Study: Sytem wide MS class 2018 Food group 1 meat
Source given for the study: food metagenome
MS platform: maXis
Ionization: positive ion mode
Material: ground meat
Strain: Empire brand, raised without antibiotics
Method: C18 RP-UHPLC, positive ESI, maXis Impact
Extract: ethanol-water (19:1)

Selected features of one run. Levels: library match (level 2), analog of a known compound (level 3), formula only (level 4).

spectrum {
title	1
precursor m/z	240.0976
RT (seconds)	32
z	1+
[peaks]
107.059 : 1051 (C6H7N2+ (loss of C4H7NO4)) | 121.075 : 805 (C7H9N2+ (loss of C3H5NO4)) | 135.054 : 2866 (C7H7N2O+ (loss of C3H7NO3)) | 135.078 : 839 | 148.086 : 4856 (C8H10N3+ (loss of C2H4O4)) | 150.101 : 2683 (C8H12N3+ (loss of C2H2O4))
163.073 : 1194 | 176.081 : 8433 (C9H10N3O+ (loss of CH2O2 + H2O)) | 194.092 : 10000 (C9H12N3O2+ (loss of CH2O2)) | 240.097 : 1740 (C10H14N3O4+ precursor)
}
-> C10H14N3O4+; most likely C10H13N3O4 as [M+H]+. No structure assigned. Likely class: Carboxylic acids and derivatives. (p = 0.94)

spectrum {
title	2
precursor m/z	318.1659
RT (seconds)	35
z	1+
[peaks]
86.097 : 3411 (C5H12N+) | 116.070 : 854 (C5H10NO2+) | 141.101 : 1666 (C7H13N2O+ (loss of C6H11NO5)) | 156.101 : 5273 (C8H14NO2+ (loss of C5H10N2O4)) | 173.125 : 629 | 183.110 : 959 (C9H15N2O2+ (loss of C4H9NO4))
201.123 : 10000 (C9H17N2O3+ (loss of C4H7NO3)) | 202.126 : 762 | 205.082 : 552 (C7H13N2O5+ (loss of C6H11NO)) | 215.141 : 584
}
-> C13H24N3O6+; most likely C13H23N3O6 as [M+H]+. No structure assigned. Likely class: Polypeptides. (p = 0.98).
Possible structures for C13H23N3O6 [M+H]+ (probability): Asp-Leu-Ala, CC(C)CC(NC(=O)C(N)CC(=O)O)C(=O)NC(C)C(=O)O 0.08; Asp-Ile-Ala, CCC(C)C(NC(=O)C(N)CC(=O)O)C(=O)NC(C)C(=O)O 0.07; other 0.85

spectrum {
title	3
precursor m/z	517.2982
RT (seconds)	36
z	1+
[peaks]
86.096 : 4055 (C5H12N+) | 101.071 : 2457 (C4H9N2O+) | 129.102 : 2913 (C6H13N2O+) | 225.122 : 4290 (C11H17N2O3+) | 242.149 : 2206 (C11H20N3O3+) | 243.135 : 2683
257.160 : 4377 (C11H21N4O3+) | 258.145 : 8262 | 275.171 : 3254 | 517.298 : 10000 (C22H41N6O8+ precursor)
}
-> C22H41N6O8+; most likely C22H40N6O8 as [M+H]+. No structure assigned. (p = 0.98)

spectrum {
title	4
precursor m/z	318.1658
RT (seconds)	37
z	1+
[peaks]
84.079 : 550 (C5H10N+) | 86.096 : 3008 (C5H12N+) | 116.070 : 592 (C5H10NO2+) | 120.079 : 1003 (C8H10N+ (loss of C5H14N2O6)) | 130.084 : 599 (C6H12NO2+ (loss of C7H12N2O4)) | 141.102 : 1663 (C7H13N2O+ (loss of C6H11NO5))
156.101 : 4829 (C8H14NO2+ (loss of C5H10N2O4)) | 157.102 : 750 | 183.112 : 901 (C9H15N2O2+ (loss of C4H9NO4)) | 201.123 : 10000 (C9H17N2O3+ (loss of C4H7NO3))
}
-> C13H24N3O6+; most likely C13H23N3O6 as [M+H]+. No structure assigned. (p = 0.97).
Possible structures for C13H23N3O6 [M+H]+ (probability): Asp-Leu-Ala, CC(C)CC(NC(=O)C(N)CC(=O)O)C(=O)NC(C)C(=O)O 0.08; Asp-Ile-Ala, CCC(C)C(NC(=O)C(N)CC(=O)O)C(=O)NC(C)C(=O)O 0.07; other 0.85

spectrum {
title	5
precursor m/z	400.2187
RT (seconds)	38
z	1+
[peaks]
70.064 : 737 (C4H8N+) | 127.086 : 9072 (C6H11N2O+) | 128.090 : 712 | 129.102 : 944 (C6H13N2O+) | 133.062 : 1088 | 155.081 : 10000 (C7H11N2O2+)
156.083 : 712 | 183.148 : 1887 (C10H19N2O+) | 246.146 : 919 | 249.097 : 765
}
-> C17H30N5O6+; most likely C17H29N5O6 as [M+H]+. No structure assigned. Likely class: Polypeptides. (p = 0.99).
Possible structures for C17H29N5O6 [M+H]+ (probability): CC(C)CC(NC(=O)C1CCCN1C(=O)CN)C(=O)NC(CC(N)=O)C(=O)O (in silico) 0.07; CCC(C)C(NC(=O)C1CCCN1C(=O)CN)C(=O)NC(CC(N)=O)C(=O)O (in silico) 0.03; other 0.90

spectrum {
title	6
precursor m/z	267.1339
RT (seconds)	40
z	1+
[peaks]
84.044 : 1105 (C4H6NO+ (loss of C9H13NO3)) | 84.080 : 303 | 93.070 : 378 | 103.054 : 611 (C8H7+ (loss of C5H12N2O4)) | 121.064 : 10000 (C8H9O+ (loss of C5H10N2O3)) | 122.067 : 789
130.049 : 1216 (C5H8NO3+ (loss of C8H11NO)) | 130.085 : 351 | 159.092 : 305 | 250.107 : 498 (C13H16NO4+ (loss of NH3))
}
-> C13H19N2O4+; most likely C13H18N2O4 as [M+H]+. No structure assigned. (p = 0.83).
Possible structures for C13H18N2O4 [M+H]+ (probability): gamma-glutamyltyramine, NC(CCC(=O)NCCc1ccc(O)cc1)C(=O)O 0.09; NC(=O)CCC(NCCc1ccc(O)cc1)C(=O)O 0.09; other 0.82

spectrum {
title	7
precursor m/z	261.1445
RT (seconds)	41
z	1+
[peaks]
84.044 : 10000 (C4H6NO+ (loss of C7H15NO4)) | 84.080 : 1283 (C5H10N+ (loss of C6H11NO5)) | 86.096 : 5918 (C5H12N+ (loss of C6H9NO5)) | 102.054 : 2583 (C4H8NO2+ (loss of C7H13NO3)) | 128.067 : 730 | 130.085 : 984 (C6H12NO2+ (loss of C5H9NO3))
132.101 : 4292 (C6H14NO2+ (loss of C5H7NO3)) | 147.113 : 1183 (C6H15N2O2+ (loss of C5H6O3)) | 197.127 : 2194 (C10H17N2O2+ (loss of CH2O2 + H2O)) | 214.142 : 1052
}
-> C11H21N2O5+; most likely C11H20N2O5 as [M+H]+. No structure assigned. Likely class: Carboxylic acids and derivatives. (p = 0.97).
Possible structures for C11H20N2O5 [M+H]+ (probability): Glu-Leu, CC(C)CC(NC(=O)C(N)CCC(=O)O)C(=O)O 0.50; glutamylisoleucine, CCC(C)C(NC(=O)C(N)CCC(=O)O)C(=O)O 0.04; other 0.46

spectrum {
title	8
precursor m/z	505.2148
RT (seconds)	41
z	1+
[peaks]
86.096 : 2285 (C5H12N+) | 102.054 : 3196 (C4H8NO2+) | 167.080 : 1932 (C8H11N2O2+) | 195.077 : 2079 | 201.122 : 2566 (C9H17N2O3+) | 213.084 : 2915
231.097 : 10000 (C9H15N2O5+) | 247.128 : 2927 (C10H19N2O5+) | 259.091 : 5078 (C10H15N2O6+) | 502.300 : 3208
}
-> C20H33N4O11+; most likely C20H32N4O11 as [M+H]+. No structure assigned. Likely class: Polypeptides. (p = 0.99).
Possible structures for C20H32N4O11 [M+H]+ (probability): CC(C)CC(NC(=O)C(CCC(=O)O)NC(=O)C(N)CCC(=O)O)C(=O)NC(CC(=O)O)C(=O)O (in silico) 0.14; CCC(C)C(NC(=O)C(CCC(=O)O)NC(=O)C(N)CCC(=O)O)C(=O)NC(CC(=O)O)C(=O)O (in silico) 0.06; other 0.80

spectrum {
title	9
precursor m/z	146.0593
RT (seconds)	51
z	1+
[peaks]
89.037 : 745 (C7H5+ (loss of C2H3NO)) | 91.054 : 9541 (C7H7+ (loss of C2HNO)) | 115.054 : 2502 | 116.058 : 1057 | 117.057 : 10000 | 118.064 : 9058 (C8H8N+ (loss of CO))
119.067 : 786 | 128.048 : 534 (C9H6N+ (loss of H2O)) | 143.071 : 5112 | 144.080 : 5708
}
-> The ion is C9H8NO+. May be an in-source fragment. (p = 1.00)

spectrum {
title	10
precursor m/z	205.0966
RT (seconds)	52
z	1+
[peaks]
115.054 : 2220 (C9H7+ (loss of C2H6N2O2)) | 117.058 : 1582 | 118.064 : 10000 (C8H8N+ from *c1c[nH]c2ccccc12) | 130.064 : 1996 (C9H8N+ indolylmethyl (quinolinium)) | 132.080 : 3098 (C9H10N+ from *Cc1c[nH]c2ccccc12) | 142.064 : 2747 (C10H8N+ (loss of CH5NO2))
143.072 : 5454 | 144.079 : 4456 (C10H10N+ (loss of CH3NO2)) | 146.059 : 8721 (C9H8NO+ (loss of C2H5NO)) | 170.060 : 1730 (C11H8NO+ (loss of H2O + NH3))
}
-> [M+H]+ of Tryptophan (C11H12N2O2); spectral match. NC(Cc1c[nH]c2ccccc12)C(=O)O. Belongs to Organoheterocyclic compounds / Indoles and derivatives.

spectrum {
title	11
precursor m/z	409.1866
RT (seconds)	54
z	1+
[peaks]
120.079 : 291 | 132.080 : 287 | 144.080 : 491 (C10H10N+) | 146.059 : 2800 (C9H8NO+) | 159.091 : 473 (C10H11N2+) | 188.070 : 10000 (C11H10NO2+)
189.073 : 1139 | 203.137 : 312 | 205.097 : 1753 (C11H13N2O2+) | 235.106 : 290
}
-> The ion is C22H25N4O4+. Likely class: Indoles and derivatives. (p = 0.99).
Possible structures for C11H12N2O2 [2M+H]+ (probability): Tryptophan, NC(Cc1c[nH]c2ccccc12)C(=O)O 0.30; other 0.70

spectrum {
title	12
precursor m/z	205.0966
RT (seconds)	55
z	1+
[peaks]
115.053 : 2189 (C9H7+ (loss of C2H6N2O2)) | 118.064 : 10000 (C8H8N+ from *c1c[nH]c2ccccc12) | 130.064 : 1971 (C9H8N+ indolylmethyl (quinolinium)) | 132.080 : 2983 (C9H10N+ from *Cc1c[nH]c2ccccc12) | 142.064 : 2656 (C10H8N+ (loss of CH5NO2)) | 143.072 : 5020
144.080 : 4497 (C10H10N+ (loss of CH3NO2)) | 146.059 : 8960 (C9H8NO+ (loss of C2H5NO)) | 159.091 : 1532 (C10H11N2+ tryptophan immonium) | 170.059 : 1843 (C11H8NO+ (loss of H2O + NH3))
}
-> [M+H]+, C11H12N2O2, NC(Cc1c[nH]c2ccccc12)C(=O)O, Tryptophan [level 2]

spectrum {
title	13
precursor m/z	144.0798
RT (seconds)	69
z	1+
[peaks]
89.039 : 607 (C7H5+ (loss of C3H5N)) | 91.054 : 1666 (C7H7+ (loss of C3H3N)) | 103.053 : 554 (C8H7+ (loss of C2H3N)) | 115.054 : 5035 (C9H7+ (loss of CH3N)) | 116.060 : 1638 | 117.060 : 3628
127.053 : 631 (C10H7+ (loss of NH3)) | 128.050 : 919 (C9H6N+ (loss of CH4)) | 142.065 : 1451 | 144.079 : 10000 (C10H10N+ precursor)
}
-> The ion is C10H10N+. Likely class: Indoles and derivatives. (p = 1.00)

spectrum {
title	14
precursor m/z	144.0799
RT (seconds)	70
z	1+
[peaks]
91.054 : 2107 (C7H7+ (loss of C3H3N)) | 103.053 : 989 (C8H7+ (loss of C2H3N)) | 115.053 : 6450 (C9H7+ (loss of CH3N)) | 116.058 : 1471 | 117.058 : 4772 | 118.064 : 578
127.053 : 962 (C10H7+ (loss of NH3)) | 128.050 : 817 (C9H6N+ (loss of CH4)) | 142.065 : 1688 | 144.079 : 10000 (C10H10N+ precursor)
}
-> The ion is C10H10N+. (p = 1.00)

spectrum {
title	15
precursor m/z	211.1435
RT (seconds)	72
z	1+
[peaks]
122.082 : 403 | 136.098 : 1820 | 151.122 : 10000 (C9H15N2+ (loss of C2H4O2)) | 152.131 : 414 | 193.134 : 1276 (C11H17N2O+ (loss of H2O))
}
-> C11H19N2O2+; most likely C11H18N2O2 as [M+H]+. No structure assigned. (p = 0.85)

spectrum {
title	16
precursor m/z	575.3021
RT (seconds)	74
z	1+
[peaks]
130.048 : 1142 (C5H8NO3+) | 147.075 : 4065 (C5H11N2O3+) | 173.128 : 10000 (C8H17N2O2+) | 201.123 : 9336 (C9H17N2O3+) | 229.121 : 1583 | 244.091 : 1115 (C9H14N3O5+)
245.077 : 1804 | 262.105 : 5508 | 375.189 : 1790 (C15H27N4O7+) | 429.234 : 868 (C19H33N4O7+ (loss of C5H10N2O3))
}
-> C24H43N6O10+; most likely C24H42N6O10 as [M+H]+. No structure assigned. Likely class: Carboxylic acids and derivatives. (p = 0.99)

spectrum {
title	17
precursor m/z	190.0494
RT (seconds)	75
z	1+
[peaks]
89.038 : 789 (C7H5+ (loss of C3H3NO3)) | 116.048 : 2659 (C8H6N+ (loss of C2H2O3)) | 117.052 : 275 | 134.058 : 177 (C8H8NO+ (loss of C2O2)) | 144.043 : 2705 (C9H6NO+ (loss of CH2O2)) | 145.047 : 397
162.054 : 10000 (C9H8NO2+ (loss of CO)) | 163.057 : 783
}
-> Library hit: Kynurenic acid; C10H7NO3; [M+H]+; c12ccccc1[nH]c(C(=O)O)cc2=O. The isomer 1-oxo-1,2-dihydroisoquinoline-3-carboxylic acid (O=C(O)c1cc2ccccc2c(=O)[nH]1) fits about as well.

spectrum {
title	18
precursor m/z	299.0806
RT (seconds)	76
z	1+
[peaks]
75.027 : 2205 (C3H7S+) | 97.028 : 1075 (C5H5O2+) | 103.020 : 1036 (C4H7OS+ (loss of C7H8N4O3)) | 110.070 : 649 | 127.020 : 338 (C6H7OS+ (loss of C5H8N4O3)) | 137.045 : 10000 (C5H5N4O+ from *n1cnc2c(=O)[nH]cnc21)
138.044 : 373 | 138.059 : 444 | 145.031 : 4768 (C6H9O2S+ (loss of C5H6N4O2)) | 163.041 : 4631 (C6H11O3S+ from *C1OC(CSC)C(O)C1O)
}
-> Level 2: 5'-Methylthioinosine | C11H14N4O4S | [M+H]+ | OC1C(O)C(CSC)OC1n1cnc2c(=O)[nH]cnc21

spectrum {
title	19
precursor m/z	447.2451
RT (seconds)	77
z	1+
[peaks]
86.097 : 1447 (C5H12N+) | 101.069 : 596 (C4H9N2O+) | 128.105 : 826 | 129.105 : 470 | 136.078 : 725 | 173.128 : 10000 (C8H17N2O2+)
174.130 : 928 | 185.164 : 498 (C10H21N2O+) | 201.124 : 2371 (C9H17N2O3+) | 247.130 : 2220 (C10H19N2O5+)
}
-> C19H35N4O8+; most likely C19H34N4O8 as [M+H]+. No structure assigned. (p = 0.99)

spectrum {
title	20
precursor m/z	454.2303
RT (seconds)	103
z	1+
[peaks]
70.066 : 1089 (C4H8N+) | 84.043 : 711 (C4H6NO+) | 101.071 : 2776 (C4H9N2O+) | 114.055 : 755 (C5H8NO2+) | 116.070 : 2114 (C5H10NO2+) | 181.097 : 1407 (C9H13N2O2+)
213.123 : 10000 (C10H17N2O3+) | 214.125 : 1212 | 221.130 : 594 (C17H17+) | 242.116 : 966 (C15H16NO2+)
}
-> The ion is C20H32N5O7+. Likely class: Polypeptides. (p = 0.98)

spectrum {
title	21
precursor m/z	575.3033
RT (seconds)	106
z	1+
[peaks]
86.096 : 3416 (C5H12N+) | 130.049 : 2186 (C5H8NO3+) | 147.075 : 4360 (C5H11N2O3+) | 171.076 : 1340 (C7H11N2O3+) | 189.088 : 2083 | 217.081 : 10000
246.144 : 5156 (C10H20N3O4+) | 330.165 : 4404 (C14H24N3O6+) | 331.166 : 1449 | 429.228 : 1108
}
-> C24H43N6O10+; most likely C24H42N6O10 as [M+H]+. No structure assigned. Likely class: Carboxylic acids and derivatives. (p = 0.99)

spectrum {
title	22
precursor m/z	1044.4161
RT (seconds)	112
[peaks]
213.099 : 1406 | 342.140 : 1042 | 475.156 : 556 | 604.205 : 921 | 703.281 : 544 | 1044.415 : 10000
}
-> Unassigned.

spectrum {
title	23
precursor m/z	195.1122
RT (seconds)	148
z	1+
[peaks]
107.050 : 887 (C7H7O+ (loss of C3H8N2O)) | 121.074 : 776 | 135.042 : 754 (C8H7O2+ (loss of C2H8N2)) | 135.091 : 3718 (C8H11N2+ (loss of C2H4O2)) | 136.098 : 7329 | 149.106 : 10000 (C9H13N2+ (loss of CH2O2))
150.113 : 4624 | 151.119 : 1052 | 177.098 : 1121 | 195.111 : 3699 (C10H15N2O2+ precursor)
}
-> C10H15N2O2+; most likely C10H14N2O2 as [M+H]+. No structure assigned. (p = 0.99)

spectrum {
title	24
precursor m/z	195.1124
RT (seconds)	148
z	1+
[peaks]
107.050 : 850 (C7H7O+ (loss of C3H8N2O)) | 121.076 : 835 (C7H9N2+ (loss of C3H6O2)) | 135.043 : 923 (C8H7O2+ (loss of C2H8N2)) | 135.091 : 5542 (C8H11N2+ (loss of C2H4O2)) | 136.099 : 9771 | 149.106 : 10000 (C9H13N2+ (loss of CH2O2))
150.113 : 4961 | 151.122 : 1292 (C9H15N2+ (loss of CO2)) | 177.100 : 1655 (C10H13N2O+ (loss of H2O)) | 195.112 : 6660 (C10H15N2O2+ precursor)
}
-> C10H15N2O2+; most likely C10H14N2O2 as [M+H]+. No structure assigned. (p = 0.99)

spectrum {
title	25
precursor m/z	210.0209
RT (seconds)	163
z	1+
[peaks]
109.009 : 894 (C6H5S+ (loss of C3H3NO3)) | 136.021 : 3584 (C7H6NS+ (loss of C2H2O3)) | 137.029 : 194 | 164.016 : 10000 (C8H6NOS+ (loss of CH2O2)) | 165.019 : 1002 | 166.011 : 365
192.011 : 1703 (C9H6NO2S+ (loss of H2O)) | 193.016 : 237 | 210.022 : 590 (C9H8NO3S+ precursor)
}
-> C9H8NO3S+; most likely C9H7NO3S as [M+H]+. No structure assigned. (p = 1.00).
Possible structures for C9H7NO3S [M+H]+ (probability): 2-(2-oxo-1,3-benzothiazol-3-yl)acetic acid, O=C(O)Cn1c(=O)sc2ccccc21 0.17; 2-(2-thiophen-2-yl-1,3-oxazol-4-yl)acetic acid, O=C(O)Cc1coc(-c2cccs2)n1 0.09; other 0.74

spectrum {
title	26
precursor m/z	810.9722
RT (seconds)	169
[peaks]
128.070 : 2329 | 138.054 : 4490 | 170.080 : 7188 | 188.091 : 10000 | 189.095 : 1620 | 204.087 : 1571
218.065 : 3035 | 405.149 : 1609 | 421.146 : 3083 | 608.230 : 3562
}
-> Unknown.

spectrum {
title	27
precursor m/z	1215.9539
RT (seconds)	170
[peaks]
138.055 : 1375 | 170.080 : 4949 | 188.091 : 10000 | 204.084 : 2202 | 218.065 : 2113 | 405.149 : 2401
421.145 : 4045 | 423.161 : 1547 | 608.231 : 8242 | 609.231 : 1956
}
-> No confident match or formula.

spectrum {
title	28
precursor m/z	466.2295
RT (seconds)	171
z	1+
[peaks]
120.080 : 4900 (C8H10N+) | 121.082 : 530 | 127.085 : 2277 (C6H11N2O+) | 141.102 : 3027 (C7H13N2O+) | 169.095 : 2008 | 186.123 : 10000 (C8H16N3O2+)
187.126 : 1000 | 214.117 : 1910 (C9H16N3O3+) | 219.149 : 488 (C13H19N2O+) | 253.118 : 1337
}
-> C21H32N5O7+; most likely C21H31N5O7 as [M+H]+. No structure assigned. (p = 0.98).
Possible structures for C21H31N5O7 [M+H]+ (probability): CC(C)C(NC(=O)C(N)CC(N)=O)C(=O)NC(Cc1ccccc1)C(=O)NC(CO)C(=O)O (in silico) 0.21; other 0.79

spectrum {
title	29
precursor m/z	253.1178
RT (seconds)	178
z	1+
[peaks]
135.091 : 5498 (C8H11N2+ (loss of C4H6O4)) | 147.090 : 3010 (C9H11N2+ (loss of C3H6O4)) | 149.107 : 3037 (C9H13N2+ (loss of C3H4O4)) | 175.086 : 3687 (C10H11N2O+ (loss of C2H6O3)) | 189.101 : 2299 (C11H13N2O+ (loss of CH2O2 + H2O)) | 193.096 : 2148 (C10H13N2O2+ (loss of C2H4O2))
194.105 : 1968 | 207.112 : 3738 (C11H15N2O2+ (loss of CH2O2)) | 208.119 : 2487 | 253.117 : 10000 (C12H17N2O4+ precursor)
}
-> The ion is C12H17N2O4+. (p = 0.99)

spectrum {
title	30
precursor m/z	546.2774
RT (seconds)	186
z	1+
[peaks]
86.096 : 4456 (C5H12N+) | 201.123 : 6514 (C9H17N2O3+) | 203.139 : 1331 (C9H19N2O3+) | 229.118 : 5415 (C10H17N2O4+) | 231.060 : 1224 (C8H11N2O6+) | 284.160 : 1461 (C13H22N3O4+)
302.173 : 880 (C18H24NO3+) | 344.145 : 10000 (C14H22N3O7+) | 345.148 : 1691 | 429.234 : 943 (C19H33N4O7+ (loss of C4H7NO3))
}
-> C23H40N5O10+; most likely C23H39N5O10 as [M+H]+. No structure assigned. (p = 0.98)
